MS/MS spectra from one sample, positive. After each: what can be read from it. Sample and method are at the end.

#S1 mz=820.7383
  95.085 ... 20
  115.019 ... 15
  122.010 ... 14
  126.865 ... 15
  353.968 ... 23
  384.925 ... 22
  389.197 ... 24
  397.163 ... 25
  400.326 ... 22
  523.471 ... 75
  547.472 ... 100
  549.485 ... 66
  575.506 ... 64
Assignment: Level 3: TG 48:2 | C51H94O6 | [M+NH4]+. Retention time: 16.8 min.
Peaks:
  95.085 C7H11+
  523.471 C33H63O4+
  547.472 C35H63O4+

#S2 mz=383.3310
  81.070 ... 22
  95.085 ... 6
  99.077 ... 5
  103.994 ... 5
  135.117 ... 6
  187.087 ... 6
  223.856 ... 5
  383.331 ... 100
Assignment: Ion formula C27H43O+; adduct and structure open. Retention time: 16.9 min.
Possible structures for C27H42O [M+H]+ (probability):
  3,5-cholestadien-7-one, CC(C)CCCC(C)C1CCC2C3C(=O)C=C4C=CCCC4(C)C3CCC12C 0.27
  CC(C)CCCC(C)C1CCC2C3C(C=O)=C4C=CCCC4(C)C3CCC12C 0.11
  CC(C)CCCC(C)C1CCC2C3CC(=O)C4=CC=CCC4(C)C3CCC12C 0.03
  none of these 0.59
Peaks:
  81.070 C6H9+
  95.085 C7H11+
  135.117 C10H15+
  383.331 precursor

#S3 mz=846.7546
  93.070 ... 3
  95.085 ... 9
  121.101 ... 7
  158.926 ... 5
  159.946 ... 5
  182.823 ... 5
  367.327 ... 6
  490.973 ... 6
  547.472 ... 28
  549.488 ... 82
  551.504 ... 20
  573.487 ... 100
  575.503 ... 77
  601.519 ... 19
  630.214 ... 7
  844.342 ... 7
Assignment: triacylglycerol; TG 50:3; C53H96O6; [M+NH4]+. Retention time: 17.0 min.
Peaks:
  95.085 C7H11+
  121.101 C9H13+
  547.472 C35H63O4+
  549.488 C35H65O4+
  551.504 C35H67O4+
  573.487 C37H65O4+
  575.503 C37H67O4+
  601.519 C39H69O4+

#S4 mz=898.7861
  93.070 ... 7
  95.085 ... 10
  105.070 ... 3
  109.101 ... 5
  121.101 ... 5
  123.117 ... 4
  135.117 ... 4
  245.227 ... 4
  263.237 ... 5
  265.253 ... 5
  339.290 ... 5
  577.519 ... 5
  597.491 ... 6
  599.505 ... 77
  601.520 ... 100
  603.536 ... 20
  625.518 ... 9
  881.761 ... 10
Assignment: triacylglycerol; TG 54:5; C57H100O6; [M+NH4]+. Retention time: 17.0 min.
Peaks:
  93.070 C7H9+
  95.085 C7H11+
  109.101 C8H13+
  121.101 C9H13+
  123.117 C9H15+
  263.237 C18H31O+
  265.253 C18H33O+
  339.290 C21H39O3+
  577.519 C37H69O4+
  599.505 C39H67O4+
  601.520 C39H69O4+
  603.536 C39H71O4+
  625.518 C41H69O4+
  881.761 C57H101O6+ loss of NH3

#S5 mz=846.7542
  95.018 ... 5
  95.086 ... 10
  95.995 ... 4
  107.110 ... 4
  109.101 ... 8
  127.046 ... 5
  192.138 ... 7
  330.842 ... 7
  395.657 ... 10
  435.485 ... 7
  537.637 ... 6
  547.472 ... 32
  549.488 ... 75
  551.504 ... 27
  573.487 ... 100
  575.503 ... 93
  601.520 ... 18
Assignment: [M+NH4]+ of TG 50:3, C53H96O6 (rule-based lipid annotation). Retention time: 17.0 min.
Peaks:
  95.086 C7H11+
  109.101 C8H13+
  192.138 C12H18NO+
  547.472 C35H63O4+
  549.488 C35H65O4+
  551.504 C35H67O4+
  573.487 C37H65O4+
  575.503 C37H67O4+
  601.520 C39H69O4+

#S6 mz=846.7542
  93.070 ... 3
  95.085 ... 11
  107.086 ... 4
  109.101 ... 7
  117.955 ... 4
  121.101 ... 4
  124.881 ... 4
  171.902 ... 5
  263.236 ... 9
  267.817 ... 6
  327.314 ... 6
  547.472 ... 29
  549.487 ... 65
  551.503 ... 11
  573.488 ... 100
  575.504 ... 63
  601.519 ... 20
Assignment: Level 3: TG 50:3 | C53H96O6 | [M+NH4]+. Sum composition; the individual chains are not resolved. Retention time: 16.9 min.
Peaks:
  95.085 C7H11+
  109.101 C8H13+
  263.236 C18H31O+
  547.472 C35H63O4+
  549.487 C35H65O4+
  551.503 C35H67O4+
  573.488 C37H65O4+
  575.504 C37H67O4+
  601.519 C39H69O4+

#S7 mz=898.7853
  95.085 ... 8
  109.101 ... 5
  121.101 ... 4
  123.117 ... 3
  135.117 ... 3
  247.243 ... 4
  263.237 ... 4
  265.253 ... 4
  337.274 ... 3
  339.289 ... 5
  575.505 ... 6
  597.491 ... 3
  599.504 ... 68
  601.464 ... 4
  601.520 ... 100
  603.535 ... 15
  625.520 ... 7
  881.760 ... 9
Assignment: triacylglycerol; TG 54:5; C57H100O6; [M+NH4]+. Retention time: 16.9 min.
Peaks:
  95.085 C7H11+
  109.101 C8H13+
  339.289 C21H39O3+
  599.504 C39H67O4+
  601.520 C39H69O4+
  603.535 C39H71O4+
  625.520 C41H69O4+
  881.760 C57H101O6+ loss of NH3

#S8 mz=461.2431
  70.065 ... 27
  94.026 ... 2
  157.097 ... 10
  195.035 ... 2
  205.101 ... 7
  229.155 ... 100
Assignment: Ion formula C20H37N4O6S+; adduct and structure open. Retention time: 17.0 min.
Peaks:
  70.065 C4H8N+
  157.097 C7H13N2O2+
  229.155 C11H21N2O3+

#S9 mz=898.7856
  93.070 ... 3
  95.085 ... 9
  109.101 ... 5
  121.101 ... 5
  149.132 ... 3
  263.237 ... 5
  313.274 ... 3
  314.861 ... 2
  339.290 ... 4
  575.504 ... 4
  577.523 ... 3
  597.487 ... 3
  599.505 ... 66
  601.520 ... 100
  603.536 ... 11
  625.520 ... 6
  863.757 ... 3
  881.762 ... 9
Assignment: [M+NH4]+ of TG 54:5, C57H100O6 (rule-based lipid annotation). Only the total of carbons and double bonds is known. Retention time: 16.9 min.
Peaks:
  95.085 C7H11+
  109.101 C8H13+
  121.101 C9H13+
  263.237 C18H31O+
  575.504 C37H67O4+
  599.505 C39H67O4+
  601.520 C39H69O4+
  603.536 C39H71O4+
  625.520 C41H69O4+

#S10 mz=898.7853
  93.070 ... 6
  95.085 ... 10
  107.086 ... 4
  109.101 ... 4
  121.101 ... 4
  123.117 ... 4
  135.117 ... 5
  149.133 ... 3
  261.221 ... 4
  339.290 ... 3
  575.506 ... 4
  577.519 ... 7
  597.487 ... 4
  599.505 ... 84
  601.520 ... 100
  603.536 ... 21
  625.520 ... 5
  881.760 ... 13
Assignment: Level 3: TG 54:5 | C57H100O6 | [M+NH4]+. Sum composition; the individual chains are not resolved. Retention time: 16.8 min.
Peaks:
  93.070 C7H9+
  95.085 C7H11+
  109.101 C8H13+
  121.101 C9H13+
  135.117 C10H15+
  261.221 C18H29O+
  577.519 C37H69O4+
  597.487 C39H65O4+
  599.505 C39H67O4+
  601.520 C39H69O4+
  603.536 C39H71O4+
  625.520 C41H69O4+
  881.760 C57H101O6+ loss of NH3

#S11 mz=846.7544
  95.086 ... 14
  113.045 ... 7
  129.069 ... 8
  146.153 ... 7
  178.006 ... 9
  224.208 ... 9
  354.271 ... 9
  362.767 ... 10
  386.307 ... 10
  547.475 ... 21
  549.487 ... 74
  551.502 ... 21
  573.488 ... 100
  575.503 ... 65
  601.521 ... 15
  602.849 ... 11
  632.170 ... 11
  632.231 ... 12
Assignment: Lipid: TG 50:3 (C53H96O6, [M+NH4]+). Retention time: 16.8 min.
Peaks:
  95.086 C7H11+
  129.069 C10H9+
  146.153 C8H20NO+
  549.487 C35H65O4+
  551.502 C35H67O4+
  573.488 C37H65O4+
  575.503 C37H67O4+

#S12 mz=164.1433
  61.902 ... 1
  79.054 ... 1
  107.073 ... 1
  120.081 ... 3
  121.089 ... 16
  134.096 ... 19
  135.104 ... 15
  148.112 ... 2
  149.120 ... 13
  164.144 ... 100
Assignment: C11H18N+; most likely C11H17N as [M+H]+. No structure assigned. Retention time: 16.9 min.
Peaks:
  79.054 C6H7+ loss of C5H11N
  120.081 C8H10N+ loss of C3H8
  121.089 C8H11N+•
  134.096 C9H12N+ loss of C2H6
  135.104 C9H13N+•
  148.112 C10H14N+ loss of CH4
  149.120 C10H15N+•
  164.144 precursor

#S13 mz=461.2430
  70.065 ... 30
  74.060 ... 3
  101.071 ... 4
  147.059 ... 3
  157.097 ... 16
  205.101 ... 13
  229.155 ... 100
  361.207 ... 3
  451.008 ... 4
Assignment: C20H37N4O6S+; most likely C20H36N4O6S as [M+H]+. No structure assigned. Likely class: Carboxylic acids and derivatives. Retention time: 16.8 min.
Possible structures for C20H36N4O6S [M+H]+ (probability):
  CSCCC(NC(=O)C(N)C(C)O)C(=O)N1CCCC1C(=O)NC(CC(C)C)C(=O)O (in silico) 0.06
  CCC(C)C(NC(=O)C1CCCN1C(=O)C(CCSC)NC(=O)C(N)C(C)O)C(=O)O (in silico) 0.05
  none of these 0.89
Peaks:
  70.065 C4H8N+
  101.071 C4H9N2O+
  157.097 C7H13N2O2+
  229.155 C11H21N2O3+

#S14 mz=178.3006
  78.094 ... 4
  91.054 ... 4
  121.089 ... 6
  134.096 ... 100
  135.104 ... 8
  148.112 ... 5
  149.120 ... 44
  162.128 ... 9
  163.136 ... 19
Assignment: Unknown. Retention time: 16.9 min.

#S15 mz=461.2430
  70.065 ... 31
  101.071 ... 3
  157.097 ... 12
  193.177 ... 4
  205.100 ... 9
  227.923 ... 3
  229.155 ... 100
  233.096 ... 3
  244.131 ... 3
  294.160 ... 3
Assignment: C20H37N4O6S+; most likely C20H36N4O6S as [M+H]+. No structure assigned. Likely class: Carboxylic acids and derivatives. Retention time: 16.9 min.
Possible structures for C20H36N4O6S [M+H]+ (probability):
  CSCCC(NC(=O)C(N)C(C)O)C(=O)N1CCCC1C(=O)NC(CC(C)C)C(=O)O (in silico) 0.06
  CCC(C)C(NC(=O)C1CCCN1C(=O)C(CCSC)NC(=O)C(N)C(C)O)C(=O)O (in silico) 0.05
  none of these 0.89
Peaks:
  70.065 C4H8N+
  157.097 C7H13N2O2+
  229.155 C11H21N2O3+

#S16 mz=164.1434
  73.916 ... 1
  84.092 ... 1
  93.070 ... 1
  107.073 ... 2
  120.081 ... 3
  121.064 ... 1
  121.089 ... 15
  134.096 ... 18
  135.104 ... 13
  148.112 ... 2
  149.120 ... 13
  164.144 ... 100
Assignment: C11H18N+; most likely C11H17N as [M+H]+. No structure assigned. Likely class: Pyridines and derivatives. Retention time: 17.0 min.
Peaks:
  93.070 C7H9+ loss of C4H9N
  120.081 C8H10N+ loss of C3H8
  121.089 C8H11N+•
  134.096 C9H12N+ loss of C2H6
  135.104 C9H13N+•
  148.112 C10H14N+ loss of CH4
  149.120 C10H15N+•
  164.144 precursor

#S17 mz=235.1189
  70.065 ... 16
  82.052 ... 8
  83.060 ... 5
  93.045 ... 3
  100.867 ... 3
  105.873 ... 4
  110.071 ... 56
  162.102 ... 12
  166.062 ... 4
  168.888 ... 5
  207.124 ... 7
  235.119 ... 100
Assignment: Cyclo(his-pro), C11H14N4O2, [M+H]+, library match (level 2). SMILES C1CCC2C(=O)NC(Cc3cnc[nH]3)C(=O)N12. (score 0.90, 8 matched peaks). Retention time: 16.9 min.
Peaks:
  70.065 C4H8N+
  83.060 C4H7N2+
  93.045 C5H5N2+
  110.071 C5H8N3+
  162.102 C9H12N3+ loss of C2H3NO2
  166.062 C7H8N3O2+ loss of C4H7N
  207.124 C10H15N4O+ loss of CO
  235.119 precursor

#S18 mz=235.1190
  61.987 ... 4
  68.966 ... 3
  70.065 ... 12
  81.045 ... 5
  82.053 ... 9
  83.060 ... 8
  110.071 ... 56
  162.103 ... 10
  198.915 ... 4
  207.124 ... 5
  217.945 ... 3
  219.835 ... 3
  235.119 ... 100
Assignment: Level 3: C11H14N4O2 | [M+H]+ | Cyclo(his-pro) or isomer | O=C1NC(Cc2cnc[nH]2)C(=O)N2CCCC12. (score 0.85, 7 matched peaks). Retention time: 16.8 min.
Peaks:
  70.065 C4H8N+
  81.045 C4H5N2+
  83.060 C4H7N2+
  110.071 C5H8N3+
  162.103 C9H12N3+ loss of C2H3NO2
  207.124 C10H15N4O+ loss of CO
  235.119 precursor

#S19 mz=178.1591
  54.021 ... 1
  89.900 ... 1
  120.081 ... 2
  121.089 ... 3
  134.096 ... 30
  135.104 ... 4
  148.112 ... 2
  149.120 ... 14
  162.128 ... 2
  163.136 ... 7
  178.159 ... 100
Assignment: C12H20N+; most likely C12H19N as [M+H]+. No structure assigned. Retention time: 17.0 min.
Peaks:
  120.081 C8H10N+ loss of C4H10
  134.096 C9H12N+ loss of C3H8
  135.104 C9H13N+•
  148.112 C10H14N+ loss of C2H6
  149.120 C10H15N+•
  162.128 C11H16N+ loss of CH4
  163.136 C11H17N+•
  178.159 precursor

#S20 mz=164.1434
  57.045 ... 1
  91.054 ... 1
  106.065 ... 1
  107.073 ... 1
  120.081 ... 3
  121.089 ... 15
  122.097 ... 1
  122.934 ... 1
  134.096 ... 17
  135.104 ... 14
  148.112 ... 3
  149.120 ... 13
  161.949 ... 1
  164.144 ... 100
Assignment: C11H18N+; most likely C11H17N as [M+H]+. No structure assigned. Retention time: 16.9 min.
Peaks:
  91.054 C7H7+ loss of C4H11N
  106.065 C7H8N+ loss of C4H10
  120.081 C8H10N+ loss of C3H8
  121.089 C8H11N+•
  122.097 C8H12N+ loss of C3H6
  134.096 C9H12N+ loss of C2H6
  135.104 C9H13N+•
  148.112 C10H14N+ loss of CH4
  149.120 C10H15N+•
  164.144 precursor

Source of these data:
Acquired on: Orbitrap Fusion Lumos
Study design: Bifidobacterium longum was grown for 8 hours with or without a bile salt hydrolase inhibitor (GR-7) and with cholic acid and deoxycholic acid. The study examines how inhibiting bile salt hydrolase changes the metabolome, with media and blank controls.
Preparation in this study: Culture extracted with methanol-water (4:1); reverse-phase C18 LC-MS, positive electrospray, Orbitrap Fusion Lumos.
Run type: medium control
Treatment: cholic acid and deoxycholic acid without GR-7
Extract: methanol-water (4:1)
Material: culture
Method: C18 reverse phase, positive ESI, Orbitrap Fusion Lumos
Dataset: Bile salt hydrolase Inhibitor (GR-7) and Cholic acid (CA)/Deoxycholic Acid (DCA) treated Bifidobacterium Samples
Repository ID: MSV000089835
